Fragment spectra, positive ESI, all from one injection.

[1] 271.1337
135.0435|9999 [C8H7O2+]
77.0385|9359 [C6H5+]
107.0479|6367 [C7H7O+]
79.0536|2215 [C6H7+]
123.0794|1158 [C8H11O+]
78.0452|928
91.0528|895 [C7H7+]
144.0572|855
78.0579|584
67.0529|517 [C5H7+]
-> Composition C17H19O3+; not identified further. It comes off at 378 s.

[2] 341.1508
341.1501|9999 [C19H21N2O4+ precursor]
201.1146|5288 [C13H15NO+•]
323.1382|4470 [C19H19N2O3+ (loss of H2O)]
202.1228|3479 [C13H16NO+]
295.1440|1838 [C18H19N2O2+ (loss of CH2O2)]
160.0762|1611 [C10H10NO+]
240.1003|1036 [C15H14NO2+]
158.0582|946
299.1413|888
186.1270|814 [C13H16N+]
186.0887|773
171.0775|691
134.0602|637 [C8H8NO+]
200.1094|614
-> C19H21N2O4+; most likely C19H20N2O4 as [M+H]+. No structure assigned. It comes off at 386 s.
Chance of each structure for C19H20N2O4 [M+H]+: CC(=O)C1=C(O)C2C3C(=O)c4c(N)cccc4CC3C(C)(C)N2C1=O (in silico), p=22%; none of these, p=78%

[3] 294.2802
69.0691|9999 [C5H9+]
95.0842|9223 [C7H11+]
86.0591|8363 [C4H8NO+]
67.0531|7070 [C5H7+]
294.2778|6259 [C19H36NO+ precursor]
55.0533|5932 [C4H7+]
41.0378|5214 [C3H5+]
68.0498|5082 [C4H6N+]
97.1000|4797 [C7H13+]
94.0647|4660 [C6H8N+]
264.2690|4179 [C18H34N+ (loss of CH2O)]
56.0480|3879
109.1012|3266 [C8H13+]
126.0888|3239
-> Composition C19H36NO+; not identified further. It comes off at 400 s.

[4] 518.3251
184.0725|9999 [C5H15NO4P+]
104.1070|9369 [C5H14NO+]
518.3230|6108 [C26H49NO7P+ precursor]
500.3128|1658 [C26H47NO6P+ (loss of H2O)]
86.0966|768 [C5H12N+]
186.2206|572 [C12H28N+]
111.0791|438 [C7H11O+]
-> Level 3: LPC 18:3 | C26H48NO7P | [M+H]+. It comes off at 402 s.

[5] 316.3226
43.0534|9999 [C3H7+]
57.0692|7431 [C4H9+]
70.0643|6469 [C4H8N+]
88.0749|4433 [C4H10NO+]
41.0381|1915 [C3H5+]
44.0488|1473 [C2H6N+]
106.0852|1321 [C4H12NO2+]
71.0854|1072 [C5H11+]
42.0328|1061 [C2H4N+]
85.1000|770 [C6H13+]
68.0499|509 [C4H6N+]
-> C19H42NO2+; most likely C19H41NO2 as [M+H]+. No structure assigned. Likely class: Organonitrogen compounds. It comes off at 406 s.
Chance of each structure for C19H41NO2 [M+H]+: 2-[2-hydroxyethyl(pentadecyl)amino]ethanol, CCCCCCCCCCCCCCCN(CCO)CCO, p=44%; 2-[2-hydroxyethyl(13-methyltetradecyl)amino]ethanol, CC(C)CCCCCCCCCCCCN(CCO)CCO, p=4%; none of these, p=52%

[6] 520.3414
184.0729|9999 [C5H15NO4P+]
104.1071|4145 [C5H14NO+]
86.0963|4108 [C5H12N+]
124.9998|2671 [C2H6O4P+]
60.0802|958 [C3H10N+]
-> [M+H]+ of LPC 18:2, C26H50NO7P (rule-based lipid annotation). It comes off at 419 s.

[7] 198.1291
198.1274|9999 [C14H16N+ precursor]
168.0804|5995 [C12H10N+ (loss of C2H6)]
183.1043|4628 [C13H13N+•]
154.0649|4504 [C11H8N+ (loss of C3H8)]
155.0716|4184 [C11H9N+•]
156.0805|2636 [C11H10N+ (loss of C3H6)]
169.0886|2419 [C12H11N+•]
182.0970|1550 [C13H12N+ (loss of CH4)]
143.0724|1039 [C10H9N+•]
129.0698|979 [C10H9+ (loss of C4H7N)]
143.0836|685
157.0992|684
130.0649|637 [C9H8N+ (loss of C5H8)]
166.0777|604 [C13H10+•]
-> Composition C14H16N+; not identified further. It comes off at 422 s.

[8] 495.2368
495.2355|9999 [C27H36NaO7+ precursor]
427.1723|9970 [C22H28NaO7+ (loss of C5H8)]
285.0726|1501
428.1766|550
353.1364|509
-> C27H36NaO7+; most likely C27H36O7 as [M+Na]+. No structure assigned. It comes off at 426 s.
Chance of each structure for C27H36O7 [M+Na]+: Avertoxin A, CCC1OC2OC(C=CC=CC=Cc3oc(=O)cc(OCC=C(C)C)c3C)C(O)C2(C)C1(C)O, p=39%; C=CC(C)(C)Oc1ccc(C=CC(OC)=C(C)C(=COC)C(=O)OC)cc1OCC1OC1(C)C, p=9%; 9-Methoxystrobilurin K, C=CC(C)(C)OC1COc2ccc(C=CC(OC)=C(C)C(=COC)C(=O)OC)cc2OC1(C)C, p=5%; 9-methoxystrobilurin G, COC=C(C(=O)OC)C(C)=C(C=Cc1ccc2c(c1)OC(C)(C)C(OCC=C(C)C)CO2)OC, p=5%; 9-methoxystrobilurin L, C=CC(C)(C)OC(C)(C)C1COc2ccc(C=CC(OC)=C(C)C(=COC)C(=O)OC)cc2O1, p=4%; none of these, p=38%

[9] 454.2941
313.2739|9999 [C19H37O3+]
454.2925|9823 [C21H45NO7P+ precursor]
436.2827|6035 [C21H43NO6P+ (loss of H2O)]
44.0490|4919 [C2H6N+]
62.0593|3423 [C2H8NO+]
393.2390|1056 [C19H38O6P+ (loss of C2H7NO)]
-> Lipid: LPE 16:0 (C21H44NO7P, [M+H]+). It comes off at 427 s.

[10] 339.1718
198.1280|9999 [C14H16N+]
168.0802|9350 [C12H10N+]
183.1040|8925 [C13H13N+•]
130.0649|7738 [C9H8N+]
154.0651|7280 [C11H8N+]
156.0803|6855 [C11H10N+]
169.0891|6161 [C12H11N+•]
199.0863|3347 [C12H11N2O+]
155.0724|3337 [C11H9N+•]
182.0962|2317 [C13H12N+]
181.0762|2134 [C12H9N2+]
129.0690|1885 [C10H9+]
171.0909|1468
143.0716|1204 [C10H9N+•]
-> C20H23N2O3+; most likely C20H22N2O3 as [M+H]+. No structure assigned. It comes off at 427 s.
Chance of each structure for C20H22N2O3 [M+H]+: CC(=O)C1=C(O)C(Cc2c[nH]c3cccc(CC=C(C)C)c23)N=C1O, p=30%; CC(O)=C1C(=O)C2C3C4CNc5cccc(c54)CC3C(C)(C)N2C1=O, p=15%; CC(=O)C1=C(O)C2c3c[nH]c4cccc(c34)CC2C(C)(C)N(C)C1=O, p=6%; none of these, p=49%

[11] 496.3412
184.0728|9999 [C5H15NO4P+]
104.1069|9701 [C5H14NO+]
86.0962|6474 [C5H12N+]
124.9995|2284 [C2H6O4P+]
60.0801|1555 [C3H10N+]
71.0852|828 [C5H11+]
-> Fragments are those of a lysophosphatidylcholine. Mass fits LPC 16:0, C24H50NO7P, as [M+H]+. The spectrum gives chain length, not branching or attachment site. It comes off at 431 s.

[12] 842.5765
227.1749|9999 [C12H23N2O2+]
86.0963|7548 [C5H12N+]
199.1815|6957
390.2379|6620
340.2610|6318
616.4037|5971
277.1563|5878
571.3810|5424
503.3213|5375
295.2396|4809 [C22H31+]
136.0743|4636 [C8H10NO+]
566.4249|3535
458.3024|3488
408.3205|2624 [C23H42N3O3+]
-> C45H76N7O8+; most likely C45H75N7O8 as [M+H]+. No structure assigned. Likely class: Carboxylic acids and derivatives. It comes off at 444 s.

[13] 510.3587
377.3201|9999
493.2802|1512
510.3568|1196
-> No confident match or formula. It comes off at 445 s.

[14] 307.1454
144.0811|9999 [C10H10N+]
91.0535|9613 [C7H7+]
42.0337|6064 [C2H4N+]
111.0559|5834 [C5H7N2O+]
115.0545|5454 [C9H7+]
103.0533|1992 [C8H7+]
56.0494|1985 [C3H6N+]
119.0717|1439 [C8H9N+•]
131.0721|1388 [C9H9N+•]
142.0642|1361 [C10H8N+]
93.0437|1319 [C5H5N2+]
237.0678|1260
201.1036|1203
133.0663|1005
-> C19H19N2O2+; most likely C19H18N2O2 as [M+H]+. No structure assigned. It comes off at 448 s.
Chance of each structure for C19H18N2O2 [M+H]+: COc1nc(Cc2ccccc2)c(=O)[nH]c1Cc1ccccc1, p=36%; Cn1c(Cc2ccccc2)c(O)nc(Cc2ccccc2)c1=O (in silico), p=4%; none of these, p=60%

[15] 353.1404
201.0692|9999 [C16H9+]
115.0542|9516 [C9H7+]
89.0384|8525 [C7H5+]
147.0432|8324 [C9H7O2+]
105.0336|7831 [C7H5O+]
145.0287|7192 [C9H5O2+]
117.0329|6196 [C8H5O+]
191.0861|5561 [C15H11+]
91.0537|4831 [C7H7+]
107.0478|3974 [C7H7O+]
219.0808|3147 [C16H11O+]
218.0737|2939
194.0714|2876 [C14H10O+•]
119.0490|2749 [C8H7O+]
-> Composition C21H21O5+; not identified further. It comes off at 453 s.

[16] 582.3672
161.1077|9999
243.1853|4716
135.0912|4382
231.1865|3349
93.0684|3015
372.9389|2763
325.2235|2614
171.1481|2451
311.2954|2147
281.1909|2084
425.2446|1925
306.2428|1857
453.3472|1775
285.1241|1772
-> Not annotated. It comes off at 488 s.

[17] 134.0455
74.0233|9999 [C2H4NO2+ (loss of C2H4O2)]
43.0169|4438 [C2H3O+ (loss of C2H5NO3)]
46.0283|3830 [CH4NO+ (loss of C3H4O3)]
70.0282|2293 [C3H4NO+ (loss of CH2O2 + H2O)]
77.9426|666
-> Composition C4H8NO4+; not identified further. Likely class: Carboxylic acids and derivatives. It comes off at 506 s.

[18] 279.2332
95.0848|9999 [C7H11+]
67.0536|9315 [C5H7+]
81.0696|8998 [C6H9+]
109.1008|5746 [C8H13+]
123.1163|4555 [C9H15+]
69.0692|1451 [C5H9+]
93.0694|1056 [C7H9+]
135.1166|715 [C10H15+]
97.0995|671
109.0634|660 [C7H9O+]
137.1326|637 [C10H17+]
55.0532|572 [C4H7+]
57.0689|516 [C4H9+]
147.1170|505 [C11H15+]
-> Composition C18H31O2+; not identified further. Likely class: Fatty Acyls. It comes off at 511 s.

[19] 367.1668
367.1656|9999 [C21H23N2O4+ precursor]
349.1543|2416 [C21H21N2O3+ (loss of H2O)]
182.0816|2239 [C9H12NO3+]
266.1187|1930 [C17H16NO2+]
160.0761|1157 [C10H10NO+]
214.1239|633
85.0283|548 [C4H5O2+]
184.0760|441 [C12H10NO+]
226.1210|355 [C15H16NO+]
321.0658|284
325.1543|241 [C19H21N2O3+ (loss of C2H2O)]
129.0680|234
228.2202|193
308.0895|192 [C18H14NO4+ (loss of C3H9N)]
-> C21H23N2O4+; most likely C21H22N2O4 as [M+H]+. No structure assigned. Likely class: Isoindoles and derivatives. It comes off at 517 s.
Chance of each structure for C21H22N2O4 [M+H]+: Speradine a, CC(=O)C1=C(O)C2C3C4C(=O)N(C)c5cccc(c54)CC3C(C)(C)N2C1=O, p=19%; none of these, p=81%

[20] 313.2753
57.0693|9999 [C4H9+]
43.0533|7055 [C3H7+]
71.0851|2140 [C5H11+]
57.0327|1708 [C3H5O+]
41.0380|1516 [C3H5+]
55.0534|1263 [C4H7+]
67.0534|897 [C5H7+]
81.0698|860 [C6H9+]
95.0841|799 [C7H11+]
69.0692|649 [C5H9+]
85.1011|563 [C6H13+]
79.0548|490 [C6H7+]
-> Composition C19H37O3+; not identified further. It comes off at 520 s.

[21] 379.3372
379.3362|9999 [C28H43+ precursor]
69.0692|6122 [C5H9+]
83.0854|4602 [C6H11+]
125.1321|3464 [C9H17+]
57.0693|2656 [C4H9+]
253.1950|1965 [C19H25+]
309.2580|1929 [C23H33+ (loss of C5H10)]
159.1169|1450 [C12H15+]
145.1007|1132 [C11H13+]
133.1012|914 [C10H13+]
147.1171|888 [C11H15+]
295.2431|780 [C22H31+ (loss of C6H12)]
123.1167|734 [C9H15+]
187.1473|734 [C14H19+]
-> Composition C28H43+; not identified further. Likely class: Steroids and steroid derivatives. It comes off at 532 s.
Chance of each structure: Ergosterol, CC(C)C(C)C=CC(C)C1CCC2C3=CC=C4CC(O)CCC4(C)C3CCC21C as [M+H-H2O]+, p=26%; CC(C)C(C)C=CC(C)C1CCC2C3C(O)C=C4CC(O)CCC4(C)C3CCC12C as [M+H-2H2O]+, p=8%; CC1=C(C=CC2=CCCC3(C)C2CCC3C(C)C=CC(C)C(C)C)CC(O)CC1 as [M+H-H2O]+, p=4%; ergosta-7,22-diene-3beta,6beta-diol, CC(C)C(C)C=CC(C)C1CCC2C3=CC(O)C4CC(O)CCC4(C)C3CCC21C as [M+H-2H2O]+, p=3%; none of these, p=59%

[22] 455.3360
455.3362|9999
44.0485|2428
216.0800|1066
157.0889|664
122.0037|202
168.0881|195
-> No confident match or formula. It comes off at 534 s.

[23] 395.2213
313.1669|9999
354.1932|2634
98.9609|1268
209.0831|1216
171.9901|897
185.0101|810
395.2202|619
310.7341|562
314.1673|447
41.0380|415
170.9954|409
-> Unassigned. It comes off at 546 s.

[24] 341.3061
57.0694|9999 [C4H9+]
43.0533|7597 [C3H7+]
57.0327|3476 [C3H5O+]
71.0853|2790 [C5H11+]
55.0536|1208 [C4H7+]
67.0535|1164 [C5H7+]
69.0690|959 [C5H9+]
41.0381|936 [C3H5+]
95.0846|870 [C7H11+]
85.1002|530 [C6H13+]
-> Composition C21H41O3+; not identified further. It comes off at 554 s.

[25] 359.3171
341.3051|9999 [C21H41O3+ (loss of H2O)]
267.2686|2812 [C18H35O+ (loss of C3H8O3)]
57.0691|1509 [C4H9+]
95.0839|1404
71.0853|1249 [C5H11+]
111.1154|1208 [C8H15+]
97.1007|984 [C7H13+]
137.1315|712 [C10H17+]
285.2785|705 [C18H37O2+ (loss of C3H6O2)]
249.2554|702 [C18H33+]
67.0539|624 [C5H7+]
83.0855|586 [C6H11+]
123.1140|561
109.1011|529 [C8H13+]
-> [M+H]+ of C21H42O4. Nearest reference: MG 18:0; the fit is partial. Compound class: monoacylglycerol. It comes off at 559 s.

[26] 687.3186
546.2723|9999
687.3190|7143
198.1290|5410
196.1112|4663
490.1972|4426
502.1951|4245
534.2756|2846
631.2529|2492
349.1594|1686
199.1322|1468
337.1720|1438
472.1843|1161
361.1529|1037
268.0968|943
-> Unassigned. It comes off at 563 s.

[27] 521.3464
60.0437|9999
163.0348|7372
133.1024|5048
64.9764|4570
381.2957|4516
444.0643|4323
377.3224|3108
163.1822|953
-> Unassigned. It comes off at 571 s.

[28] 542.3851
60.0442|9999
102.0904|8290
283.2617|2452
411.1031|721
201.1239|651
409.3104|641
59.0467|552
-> Unassigned. It comes off at 579 s.

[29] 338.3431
55.0535|9999 [C4H7+]
43.0534|8954 [C3H7+]
57.0694|6723 [C4H9+]
69.0693|6342 [C5H9+]
41.0381|3486 [C3H5+]
93.0693|2558 [C7H9+]
71.0850|2201 [C5H11+]
67.0536|2005 [C5H7+]
97.1008|1642 [C7H13+]
81.0698|1481 [C6H9+]
95.0856|1388 [C7H11+]
83.0855|1306 [C6H11+]
55.0173|1186 [C3H3O+]
79.0536|946 [C6H7+]
-> Composition C22H44NO+; not identified further. Likely class: Fatty Acyls. It comes off at 583 s.

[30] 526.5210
283.2627|9999 [C18H35O2+]
270.2787|9770 [C17H36NO+]
88.0753|2790
43.0533|2376 [C3H7+]
57.0691|2247 [C4H9+]
71.0852|1498 [C5H11+]
70.0644|1194
526.5195|857 [C33H68NO3+ precursor]
44.0492|623
109.1017|599 [C8H13+]
102.0910|553
273.2975|462
69.0693|441 [C5H9+]
288.2877|425 [C17H38NO2+]
-> Composition C33H68NO3+; not identified further. It comes off at 588 s.

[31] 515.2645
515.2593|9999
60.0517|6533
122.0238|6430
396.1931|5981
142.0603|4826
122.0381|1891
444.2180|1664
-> No annotation. It comes off at 589 s.

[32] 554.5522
311.2947|9999 [C20H39O2+]
283.2627|9120 [C18H35O2+]
88.0749|6708
298.3107|6381 [C19H40NO+]
270.2791|5449 [C17H36NO+]
57.0691|3193 [C4H9+]
71.0851|1827 [C5H11+]
70.0640|1677
43.0531|1582 [C3H7+]
102.0905|1147
106.0853|937
554.5508|725 [C35H72NO3+ precursor]
85.1008|720 [C6H13+]
44.0488|581
-> Composition C35H72NO3+; not identified further. It comes off at 594 s.

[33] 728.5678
710.5562|9999 [C41H76NO8+ (loss of H2O)]
548.5037|7480 [C35H66NO3+]
530.4916|5820 [C35H64NO2+]
276.2680|4001 [C19H34N+]
259.2415|1501 [C19H31+]
368.3156|1299 [C22H42NO3+]
272.2596|1272 [C16H34NO2+]
56.0497|719 [C3H6N+]
711.5573|632
264.2684|612 [C18H34N+]
294.2823|603
532.5063|542 [C35H66NO2+]
549.5013|499 [C39H65O+]
184.0714|454
-> C41H78NO9+; most likely C41H77NO9 as [M+H]+. No structure assigned. Likely class: Sphingolipids. It comes off at 601 s.

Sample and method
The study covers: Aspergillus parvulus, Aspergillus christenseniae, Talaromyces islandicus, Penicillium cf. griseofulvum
Mass spectrometer: 6545 Q-TOF LC/MS
Dataset: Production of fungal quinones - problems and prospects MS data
